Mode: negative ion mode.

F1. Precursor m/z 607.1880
59.0125 59
68.9968 42 CF3-
69.0332 33
71.0125 41
87.0075 40
89.0232 38
101.0232 100
119.0489 17
121.0284 19 C5H3N3O-•
127.0390 26 C4H5N3O2-•
151.0390 17
163.0391 35
181.0498 16
191.0345 25
195.0655 27
223.0605 26
267.0503 19
487.1434 16
499.1453 87
517.1565 49
529.1550 21
607.1879 55 C25H26F3N8O7- precursor
Result: Formula C25H27F3N8O7 ([M-H]-), rings plus double bonds: 15. No structure assigned. Energy setting: 27.5.

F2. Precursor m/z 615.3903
59.0125 6
93.0334 4
125.0961 5
152.9952 5
153.0911 5
153.1273 5
171.1018 6
191.0558 8 C7H11O6-
197.1183 7 C11H17O3-
207.1021 6
209.1178 34 C12H17O3-
225.1134 5 C12H17O4-
245.1913 4 C17H25O-
289.1814 15 C18H25O3-
291.1963 28 C18H27O3-
305.1759 39 C18H25O4-
307.1921 18 C18H27O4-
309.2069 100 C18H29O4-
310.2107 10
323.1867 8 C18H27O5-
325.2020 5 C18H29O5-
579.3683 6
Result: Composition C36H55O8-; not identified further. Energy setting: 27.5.

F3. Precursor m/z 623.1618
59.0125 4
151.0025 5
191.0555 5
199.0396 4 C12H7O3-
207.1020 10
225.1131 8
227.0350 5 C13H7O4-
243.0294 22
255.0297 18
271.0248 44
272.0293 5
284.0325 4
285.0402 5 C15H9O6-
299.0201 38
299.0555 4
300.0271 34
314.0429 25 C16H10O7-•
315.0509 100 C16H11O7-
316.0544 9
397.1349 4
623.1619 88 C28H31O16- precursor
Result: [M-H]-, C28H32O16, COc1cc(-c2oc3cc(O)cc(O)c3c(=O)c2OC2OC(COC3OC(C)C(O)C(O)C3O)C(O)C(O)C2O)ccc1O, isorhamnetin-3-O-rutinoside [level 2] Could also be COc1cc(-c2oc3cc(O)cc(O)c3c(=O)c2OCC2OC(OC3OC(C)C(O)C(O)C3O)C(O)C(O)C2O)ccc1O. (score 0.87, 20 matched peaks). Energy setting: 27.5.

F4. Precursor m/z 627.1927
71.0125 11
87.0076 27
111.0075 12
137.0229 14
165.0184 96
173.0080 11
179.0341 31
179.0704 10
180.0421 69
181.0491 11
191.0550 30
194.0573 11 C8H8N3O3-
195.0656 100
209.0810 10
210.0527 17
225.0763 65
277.0718 19
337.0933 48 C15H12F3N4O2-
399.1444 11
491.1557 26
609.1829 17 C28H24F3N8O5- (loss of H2O)
627.1923 96 C28H26F3N8O6- precursor
Result: Ion C28H26F3N8O6-; neutral C28H27F3N8O6, RDBE 18; structure open. Energy setting: 27.5.

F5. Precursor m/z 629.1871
93.0333 20 C4H3N3-•
107.0127 11 C4HN3O-•
125.0233 65 C4H3N3O2-•
135.0440 17
150.0311 16 C6H4N3O2-
151.0028 33
161.0233 11
165.0548 13
173.0448 14
179.0338 12
181.0497 14
191.0553 67
251.0914 16 C6H12FN6O4-
287.1288 22
315.1239 27
341.1029 44
439.1413 12
449.1250 15 C19H14FN10O3-
467.1342 100
468.1377 13
611.1761 16 C25H24FN10O8- (loss of H2O)
629.1860 59 C25H26FN10O9- precursor
Result: Ion C25H26FN10O9-; neutral C25H27FN10O9, RDBE 17; structure open. Energy setting: 27.5.

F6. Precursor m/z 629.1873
133.0285 5
285.0403 100 C15H9O6-
286.0439 8
629.1873 28 C31H33O14- precursor
Result: C31H33O14-; most likely C31H34O14 as [M-H]-. No structure assigned. Energy setting: 27.5.

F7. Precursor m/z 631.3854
80.9639 7
83.0489 10
125.0962 11
135.0806 7
153.0909 16
163.1121 15
171.1017 15
173.0448 7
185.1173 10
191.0551 9
197.1173 12
207.1020 9
209.1178 82 C12H17O3-
225.1136 12 C12H17O4-
245.1906 15 C17H25O-
287.1650 7 C18H23O3-
289.1808 63 C18H25O3-
305.1758 100 C18H25O4-
306.1789 8
307.1916 79 C18H27O4-
323.1864 27 C18H27O5-
325.2018 28 C18H29O5-
Result: Composition C36H55O9-; not identified further. Energy setting: 27.5.

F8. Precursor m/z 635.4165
78.9578 5
80.9639 12
85.0282 11
116.9275 5
125.0962 5
153.0912 8
171.1019 38
191.0555 5
209.1176 6
211.1336 13 C12H19O3-
229.1442 9 C12H21O4-
245.1906 8
289.1810 37 C18H25O3-
307.1914 63 C18H27O4-
308.1964 6
325.2020 23 C18H29O5-
327.2176 100 C18H31O5-
328.2212 9
577.2687 19
578.2736 5
617.4057 5 C36H57O8- (loss of H2O)
635.4158 8 C36H59O9- precursor
Result: Composition C36H59O9-; not identified further. Energy setting: 27.5.

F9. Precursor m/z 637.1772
59.0123 4
191.0553 10
226.0265 6
242.0222 3
243.0294 8
270.0167 11
271.0245 20
285.0403 23 C15H9O6-
299.0198 36
300.0262 7
313.0352 32 C16H9O7-
314.0429 39 C16H10O7-•
315.0489 11
328.0582 8
329.0666 84 C17H13O7-
330.0693 7
637.1769 100 C29H33O16- precursor
Result: C29H33O16-; most likely C29H34O16 as [M-H]-. No structure assigned. Energy setting: 27.5.

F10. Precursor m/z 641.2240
96.9589 6
268.0377 14 C15H8O5-•
269.0453 100 C15H9O5-
270.0488 8
641.2228 9 C33H37O13- precursor
Result: C33H37O13-; most likely C33H38O13 as [M-H]-. No structure assigned. Energy setting: 27.5.

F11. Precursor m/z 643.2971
59.0125 37
71.0126 10
83.0489 29
85.0282 11
89.0231 9
93.0334 11 C4H3N3-•
96.9587 14
101.0232 10
109.0647 22 C5H7N3-•
135.0806 29
179.0704 24
181.0862 100
191.0553 60 C6H6F3N4-
197.0811 11
199.0970 11
207.1020 54
209.1177 42
225.1127 22
253.0926 21 C8H12F3N4O2-
607.2758 12 C31H34F3N8O2- (loss of 2 H2O)
625.2869 19 C31H36F3N8O3- (loss of H2O)
643.2992 33 C31H38F3N8O4- precursor
Result: Level 4: C31H39F3N8O4 | [M-H]-. Energy setting: 27.5.

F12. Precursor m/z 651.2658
59.0126 7
121.0283 5
281.0817 10 C17H13O4-
283.0972 7 C17H15O4-
315.1237 6 C18H19O5-
327.1225 5
343.1183 5
355.1184 6 C20H19O6-
445.1501 5 C23H25O9-
457.1501 5 C24H25O9-
460.1735 22 C24H28O9-•
472.1738 8
475.1971 100 C25H31O9-
476.2005 16
487.1972 48 C26H31O9-
488.2002 7
Result: C32H43O14-; most likely C32H44O14 as [M-H]-. No structure assigned. Energy setting: 27.5.

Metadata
Study organism: Lonicera japonica
Mass spectrometer: Q Exactive
Dataset: Reference metabolome of Lonicera japonica, several tissues, redundant spectra removed
